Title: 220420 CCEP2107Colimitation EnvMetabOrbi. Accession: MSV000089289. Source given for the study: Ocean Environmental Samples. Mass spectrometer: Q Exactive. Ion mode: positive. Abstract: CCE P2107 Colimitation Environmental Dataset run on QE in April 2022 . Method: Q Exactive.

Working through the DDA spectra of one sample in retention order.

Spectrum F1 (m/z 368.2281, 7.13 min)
{(351.1812 10) (351.1435 3) (350.2841 2) (333.1705 12) (333.1335 3) (319.1548 2) (315.1599 6) (305.1754 6) (305.1387 3) (291.1600 3) (287.1647 7) (273.1490 3) (269.1544 2) (259.1697 3) (245.1544 2) (231.1380 2) (223.1175 5) [C9H19O6+ (C7H15NO2 lost)] (183.1382 9) [C11H19O2+ (C5H15NO6 lost)] (177.1125 3) (155.1066 2) (141.0911 20) [C8H13O2+] (133.0862 2) (129.0911 100) [C7H13O2+] (117.0548 22) [C5H9O3+] (101.0599 18) [C5H9O2+] (97.0649 7) [C6H9O+] (89.0599 7) [C4H9O2+] (87.0806 2)}
C16H34NO8+; most likely C16H30O8 as [M+NH4]+. No structure assigned. Estimated probability 0.92.

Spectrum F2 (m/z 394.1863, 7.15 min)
{(394.1892 6) [C20H28NO7+ (precursor)] (377.1980 10) (377.1592 45) [C20H25O7+ (NH3 lost)] (359.1866 15) (359.1488 100) [C20H23O6+ (H2O + NH3 lost)] (347.1492 26) [C19H23O6+ (CH5NO lost)] (341.1757 8) (341.1383 13) [C20H21O5+ (2 H2O + NH3 lost)] (333.1338 25) [C18H21O6+ (C2H7NO lost)] (331.1911 8) (331.1541 27) [C19H23O5+ (CH5NO2 lost)] (329.1387 19) [C19H21O5+ (CH7NO2 lost)] (313.1800 8) (313.1435 11) [C19H21O4+ (CH7NO3 lost)] (287.1278 9) [C17H19O4+ (C3H9NO3 lost)] (267.0857 8) [C13H15O6+ (C7H13NO lost)] (212.1438 6) [C15H18N+ (C5H10O7 lost)] (205.0861 20) [C12H13O3+ (C8H15NO4 lost)] (203.0704 19) [C12H11O3+ (C8H17NO4 lost)] (187.0754 6) [C12H11O2+] (159.0807 6) [C11H11O+] (155.0704 16) [C8H11O3+] (137.0598 43) [C8H9O2+] (119.0493 13) [C8H7O+] (109.0649 13) [C7H9O+] (107.0493 18) [C7H7O+] (81.0701 24) [C6H9+] (79.0545 9) [C6H7+]}
C20H28NO7+; most likely C20H24O7 as [M+NH4]+. No structure assigned. Estimated probability 0.98.

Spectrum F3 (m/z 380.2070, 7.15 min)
{(380.2091 19) [C20H30NO6+ (precursor)] (363.1812 97) [C20H27O6+ (NH3 lost)] (363.1427 19) (345.1700 100) [C20H25O5+ (H2O + NH3 lost)] (345.1331 16) (331.1547 13) [C19H23O5+ (CH7NO lost)] (327.1599 45) [C20H23O4+ (2 H2O + NH3 lost)] (317.1752 50) [C19H25O4+ (CH5NO2 lost)] (317.1386 15) [C18H21O5+ (C2H9NO lost)] (303.1597 23) [C18H23O4+ (C2H7NO2 lost)] (299.1646 46) [C19H23O3+ (CH7NO3 lost)] (285.1486 21) [C18H21O3+ (C2H9NO3 lost)] (281.1537 15) [C19H21O2+ (CH9NO4 lost)] (271.1696 24) [C18H23O2+ (C2H7NO4 lost)] (271.1342 10) (257.1540 17) [C17H21O2+ (C3H9NO4 lost)] (253.1593 11) [C18H21O+ (C2H9NO5 lost)] (243.1384 14) [C16H19O2+ (C4H11NO4 lost)] (239.1436 11) [C17H19O+ (C3H11NO5 lost)] (229.1228 10) [C15H17O2+ (C5H13NO4 lost)] (199.1120 10) [C14H15O+ (C6H15NO5 lost)] (187.1119 10) [C13H15O+ (C7H15NO5 lost)] (171.1170 11) [C13H15+] (161.0964 10) [C11H13O+] (157.1012 10) [C12H13+] (155.1067 13) [C9H15O2+] (119.0854 11) [C9H11+] (107.0856 12) [C8H11+]}
C20H30NO6+; most likely C20H26O6 as [M+NH4]+. No structure assigned. Estimated probability 0.98.

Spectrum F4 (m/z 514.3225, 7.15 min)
{(341.1808 10) [C14H29O9+ (C9H19NO2 lost)] (323.1703 2) (295.1749 3) (235.1175 5) [C10H19O6+] (207.1221 3) (195.1385 2) (191.0914 2) (184.0734 2) (183.1382 100) [C11H19O2+] (177.1124 4) (175.0966 3) (147.0653 7) [C6H11O4+] (139.1119 6) [C9H15O+] (133.0861 22) [C6H13O3+] (131.0705 7) [C6H11O3+] (121.1013 7) [C9H13+] (121.0866 2) (107.0855 2) (104.1072 3) (103.0754 3) (103.0391 56) [C4H7O3+] (99.0442 10) [C5H7O2+] (97.0648 2) (95.0857 2) (93.0700 3) (89.0599 28) [C4H9O2+] (87.0442 14) [C4H7O2+] (81.0701 3)}
C23H48NO11+; most likely C23H44O11 as [M+NH4]+. No structure assigned. Estimated probability 0.95.

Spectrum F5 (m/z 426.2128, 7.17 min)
{(409.1862 54) [C21H29O8+ (NH3 lost)] (391.2142 30) (391.1749 100) [C21H27O7+ (H2O + NH3 lost)] (377.1595 53) [C20H25O7+ (CH7NO lost)] (373.2024 35) (373.1643 43) [C21H25O6+ (2 H2O + NH3 lost)] (363.1810 45) [C20H27O6+ (CH5NO2 lost)] (359.1490 53) [C20H23O6+ (CH9NO2 lost)] (349.1650 24) [C19H25O6+ (C2H7NO2 lost)] (345.1697 52) [C20H25O5+ (CH7NO3 lost)] (341.1383 23) [C20H21O5+ (CH11NO3 lost)] (331.1544 43) [C19H23O5+ (C2H9NO3 lost)] (327.1593 27) [C20H23O4+ (CH9NO4 lost)] (317.1752 22) [C19H25O4+ (C2H7NO4 lost)] (313.1436 32) [C19H21O4+ (C2H11NO4 lost)] (285.1483 25) [C18H21O3+ (C3H11NO5 lost)] (271.1337 22) (171.1174 20) [C13H15+] (155.1069 32) [C9H15O2+] (137.0601 19) [C8H9O2+] (135.0806 20) [C9H11O+] (121.1014 22) [C9H13+] (119.0858 21) [C9H11+] (109.0650 21) [C7H9O+] (107.0858 22) [C8H11+] (95.0857 22) [C7H11+] (95.0493 19) [C6H7O+] (81.0700 22) [C6H9+]}
C21H32NO8+; most likely C21H28O8 as [M+NH4]+. No structure assigned. Estimated probability 0.96.

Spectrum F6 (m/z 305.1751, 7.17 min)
{(305.1752 17) [C18H25O4+ (precursor)] (287.1644 10) [C18H23O3+ (H2O lost)] (287.1293 2) (269.1539 3) (263.1646 8) [C16H23O3+ (C2H2O lost)] (259.1693 3) (247.1333 3) (245.1539 5) [C16H21O2+ (C2H4O2 lost)] (241.1589 2) (229.1223 4) (227.1434 4) (205.1226 3) (199.1120 3) (187.1120 3) (173.0964 4) (171.1170 3) (161.0964 3) (159.1170 3) (157.1015 3) (153.0912 10) [C9H13O2+ (C9H12O2 lost)] (151.0756 100) [C9H11O2+ (C9H14O2 lost)] (145.1014 2) (133.1011 2) (119.0857 3) (111.0806 8) [C7H11O+ (C11H14O3 lost)] (109.0649 73) [C7H9O+ (C11H16O3 lost)] (107.0857 3) (93.0700 2)}
Composition C18H25O4+; not identified further. Estimated probability 1.00.

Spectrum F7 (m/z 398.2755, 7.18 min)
{(381.2473 3) (381.1907 6) (381.1518 3) (363.1801 11) (363.1422 3) (349.2219 3) (349.1648 4) (345.1692 8) (335.1850 5) (335.1484 3) (331.1538 4) (321.1696 4) (317.1744 7) (303.1588 4) (299.1639 4) (285.1483 4) (243.1381 3) (239.1489 14) [C10H23O6+ (C8H17NO2 lost)] (177.1122 6) [C8H17O4+] (159.1017 3) (155.1068 100) [C9H15O2+] (143.1068 14) [C8H15O2+] (133.0860 24) [C6H13O3+] (117.0548 5) [C5H9O3+] (111.0805 13) [C7H11O+] (99.0441 6) [C5H7O2+] (89.0599 35) [C4H9O2+] (83.0857 14) [C6H11+]}
C18H40NO8+; most likely C18H36O8 as [M+NH4]+. No structure assigned. Estimated probability 0.97.

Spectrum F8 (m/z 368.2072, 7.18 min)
{(351.1804 76) [C19H27O6+ (NH3 lost)] (351.1424 28) (333.2069 14) (333.1696 100) [C19H25O5+ (H2O + NH3 lost)] (333.1329 20) (319.1541 26) [C18H23O5+ (CH7NO lost)] (315.1589 49) [C19H23O4+ (2 H2O + NH3 lost)] (305.1747 50) [C18H25O4+ (CH5NO2 lost)] (305.1381 19) [C17H21O5+ (C2H9NO lost)] (301.1435 16) [C18H21O4+ (CH9NO2 lost)] (291.1592 19) [C17H23O4+ (C2H7NO2 lost)] (287.1641 53) [C18H23O3+ (CH7NO3 lost)] (273.1486 24) [C17H21O3+ (C2H9NO3 lost)] (269.1534 19) [C18H21O2+ (CH9NO4 lost)] (259.1693 25) [C17H23O2+ (C2H7NO4 lost)] (255.1385 15) [C17H19O2+ (C2H11NO4 lost)] (245.1538 23) [C16H21O2+ (C3H9NO4 lost)] (231.1379 17) [C15H19O2+ (C4H11NO4 lost)] (227.1432 15) [C16H19O+ (C3H11NO5 lost)] (206.1541 98) [C13H20NO+ (C6H10O5 lost)] (178.1592 14) [C12H20N+ (C7H10O6 lost)] (161.0963 15) [C11H13O+] (159.1169 14) [C12H15+] (133.1014 16) [C10H13+] (129.0911 36) [C7H13O2+] (119.0856 17) [C9H11+] (101.0598 74) [C5H9O2+] (95.0856 14) [C7H11+]}
Composition C19H30NO6+; not identified further. Estimated probability 1.00.

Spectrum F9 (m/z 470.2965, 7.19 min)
{(435.2041 6) (417.1856 5) (389.1973 4) (311.1698 12) [C13H27O8+ (C8H17NO2 lost)] (177.1126 3) (169.1225 100) [C10H17O2+] (163.1119 9) [C11H15O+] (161.0812 7) [C7H13O4+] (150.0916 13) [C9H12NO+] (145.1016 6) [C11H13+] (135.1169 5) [C10H15+] (135.0806 4) (133.0862 11) [C6H13O3+] (125.0963 8) [C8H13O+] (121.1014 5) [C9H13+] (119.0855 4) (117.0548 85) [C5H9O3+] (109.0650 3) (107.0858 7) [C8H11+] (105.0700 4) (99.0442 11) [C5H7O2+] (97.1013 4) (95.0857 4) (95.0493 3) (93.0701 4) (89.0599 17) [C4H9O2+] (81.0701 5) [C6H9+] (79.0546 4) [C6H7+]}
C21H44NO10+; most likely C21H40O10 as [M+NH4]+. No structure assigned. Estimated probability 0.98.

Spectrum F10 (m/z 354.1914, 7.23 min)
{(337.2014 17) (337.1647 73) [C18H25O6+ (NH3 lost)] (319.1906 34) (319.1542 100) [C18H23O5+ (H2O + NH3 lost)] (305.1386 25) [C17H21O5+ (CH7NO lost)] (301.1801 28) (301.1436 36) [C18H21O4+ (2 H2O + NH3 lost)] (291.1950 12) (291.1592 50) [C17H23O4+ (CH5NO2 lost)] (287.1277 14) [C17H19O4+ (CH9NO2 lost)] (277.1436 19) [C16H21O4+ (C2H7NO2 lost)] (273.1848 20) (273.1487 40) [C17H21O3+ (CH7NO3 lost)] (259.1332 28) [C16H19O3+ (C2H9NO3 lost)] (255.1383 17) [C17H19O2+ (CH9NO4 lost)] (245.1539 27) [C16H21O2+ (C2H7NO4 lost)] (241.1229 15) [C16H17O2+ (C2H11NO4 lost)] (231.1382 23) [C15H19O2+ (C3H9NO4 lost)] (227.1434 15) [C16H19O+ (C2H9NO5 lost)] (217.1229 13) [C14H17O2+ (C4H11NO4 lost)] (213.1279 14) [C15H17O+ (C3H11NO5 lost)] (173.1329 13) [C13H17+ (C5H11NO6 lost)] (171.1167 15) [C13H15+ (C5H13NO6 lost)] (159.1169 13) [C12H15+ (C6H13NO6 lost)] (145.1010 14) [C11H13+] (143.1068 29) [C8H15O2+] (133.1012 13) [C10H13+] (107.0857 13) [C8H11+]}
C18H28NO6+; most likely C18H24O6 as [M+NH4]+. No structure assigned. Estimated probability 0.96.

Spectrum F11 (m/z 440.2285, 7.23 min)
{(423.2054 42) (405.1921 100) [C22H29O7+ (H2O + NH3 lost)] (391.1761 31) [C21H27O7+ (CH7NO lost)] (387.1791 56) (377.1995 31) (377.1557 22) (373.1649 36) [C21H25O6+ (CH9NO2 lost)] (359.1854 47) [C21H27O5+ (CH7NO3 lost)] (345.1700 38) [C20H25O5+ (C2H9NO3 lost)] (341.1750 28) [C21H25O4+ (CH9NO4 lost)] (331.1544 21) [C19H23O5+ (C3H11NO3 lost)] (327.1591 30) [C20H23O4+ (C2H11NO4 lost)] (313.1800 23) [C20H25O3+ (C2H9NO5 lost)] (299.1645 27) [C19H23O3+ (C3H11NO5 lost)] (165.0913 34) [C10H13O2+] (145.1013 21) [C11H13+] (137.0599 31) [C8H9O2+] (135.0806 27) [C9H11O+] (133.1012 27) [C10H13+] (123.0805 22) [C8H11O+] (121.1014 22) [C9H13+] (119.0856 35) [C9H11+] (115.0755 52) [C6H11O2+] (109.1014 24) [C8H13+] (109.0651 24) [C7H9O+] (107.0857 27) [C8H11+] (97.0650 30) [C6H9O+] (95.0856 26) [C7H11+]}
C22H34NO8+; most likely C22H30O8 as [M+NH4]+. No structure assigned. Estimated probability 0.96.

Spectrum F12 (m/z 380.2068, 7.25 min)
{(380.2097 16) [C20H30NO6+ (precursor)] (363.1806 77) [C20H27O6+ (NH3 lost)] (363.1429 16) (345.2064 10) (345.1701 100) [C20H25O5+ (H2O + NH3 lost)] (345.1337 11) (331.1541 11) [C19H23O5+ (CH7NO lost)] (327.1592 35) [C20H23O4+ (2 H2O + NH3 lost)] (317.1752 41) [C19H25O4+ (CH5NO2 lost)] (317.1385 12) [C18H21O5+ (C2H9NO lost)] (303.1594 18) [C18H23O4+ (C2H7NO2 lost)] (299.1644 47) [C19H23O3+ (CH7NO3 lost)] (285.1486 19) [C18H21O3+ (C2H9NO3 lost)] (281.1538 15) [C19H21O2+ (CH9NO4 lost)] (271.1696 20) [C18H23O2+ (C2H7NO4 lost)] (267.1379 9) [C18H19O2+ (C2H11NO4 lost)] (257.1539 16) [C17H21O2+ (C3H9NO4 lost)] (253.1592 11) [C18H21O+ (C2H9NO5 lost)] (243.1387 10) [C16H19O2+ (C4H11NO4 lost)] (239.1435 10) [C17H19O+ (C3H11NO5 lost)] (225.1281 9) (171.1172 12) [C13H15+] (159.1172 9) [C12H15+] (155.1066 13) [C9H15O2+] (145.1014 9) [C11H13+] (133.1011 9) [C10H13+] (119.0856 9) [C9H11+] (107.0857 11) [C8H11+]}
C20H30NO6+; most likely C20H26O6 as [M+NH4]+. No structure assigned. Estimated probability 0.98.
